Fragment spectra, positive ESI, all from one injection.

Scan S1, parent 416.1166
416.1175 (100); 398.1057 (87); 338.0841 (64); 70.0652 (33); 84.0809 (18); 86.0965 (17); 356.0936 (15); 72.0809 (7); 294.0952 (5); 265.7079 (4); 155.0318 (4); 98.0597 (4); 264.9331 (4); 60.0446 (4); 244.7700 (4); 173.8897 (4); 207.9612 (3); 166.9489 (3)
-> Ion C15H23NNaO11+, likely [M+Na]+ of C15H23NO11; structure open. Eluted at 105 s.
Ranked candidates for C15H23NO11 [M+Na]+: CC(=O)NC1C(O)CC(O)(C(=O)O)OC1C(OC(C)=O)C(O)COC(C)=O: 0.11; CC(=O)NC1C(O)CC(O)(C(=O)O)OC1C(O)C(COC(C)=O)OC(C)=O: 0.08; CC(=O)NC(C(O)CC(=O)C(=O)O)C(O)C(OC(C)=O)C(O)COC(C)=O: 0.07; other: 0.74
Fragment ions: 416.1175 precursor; 398.1057 C15H21NNaO10+ (loss of H2O); 338.0841 C13H17NNaO8+ (loss of C2H6O3); 294.0952 C12H17NNaO6+; 155.0318 C5H8NaO4+; 98.0597 C5H8NO+; 86.0965 C5H12N+; 84.0809 C5H10N+; 72.0809 C4H10N+; 70.0652 C4H8N+; 60.0446 C2H6NO+

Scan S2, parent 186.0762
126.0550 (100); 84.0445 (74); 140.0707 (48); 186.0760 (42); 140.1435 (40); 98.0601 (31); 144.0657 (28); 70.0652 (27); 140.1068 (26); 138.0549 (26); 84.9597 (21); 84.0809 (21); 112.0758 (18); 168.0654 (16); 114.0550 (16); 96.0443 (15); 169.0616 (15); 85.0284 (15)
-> Composition C8H12NO4+; not identified further. Eluted at 109 s.
Ranked candidates: CC(=O)NC1C2OCC(O2)C(O)C1O as [M+H-H2O]+: 0.08; N-Acetyl-D-Mannosamine, CC(=O)NC(C=O)C(O)C(O)C(O)CO as [M+H-2H2O]+: 0.03; other: 0.89
Fragment ions: 186.0760 precursor; 168.0654 C8H10NO3+ (loss of H2O); 144.0657 C6H10NO3+ (loss of C2H2O); 140.0707 C7H10NO2+ (loss of CH2O2); 138.0549 C7H8NO2+ (loss of CH4O2); 126.0550 C6H8NO2+ (loss of C2H4O2); 114.0550 C5H8NO2+ (loss of C3H4O2); 112.0758 C6H10NO+ (loss of C2H2O3); 98.0601 C5H8NO+ (loss of C3H4O3); 96.0443 C5H6NO+ (loss of C3H6O3); 85.0284 C4H5O2+; 84.0809 C5H10N+; 84.0445 C4H6NO+; 70.0652 C4H8N+

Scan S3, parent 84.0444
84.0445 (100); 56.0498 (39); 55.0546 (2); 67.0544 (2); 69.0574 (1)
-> Composition C4H6NO+; not identified further. May be an in-source fragment. Eluted at 114 s.
Fragment ions: 84.0445 precursor; 56.0498 C3H6N+ (loss of CO)

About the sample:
Species: Mus musculus
MS platform: Q Exactive
Health: Chagas disease
Setting: ileum
Time: 89 days post infection
Treatment: Trypanosoma cruzi infection
Material: small intestine tissue
Distance from anus: 15 cm
Method: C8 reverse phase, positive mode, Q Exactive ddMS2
Data set: Mice GIMap Small-Intestine Positive
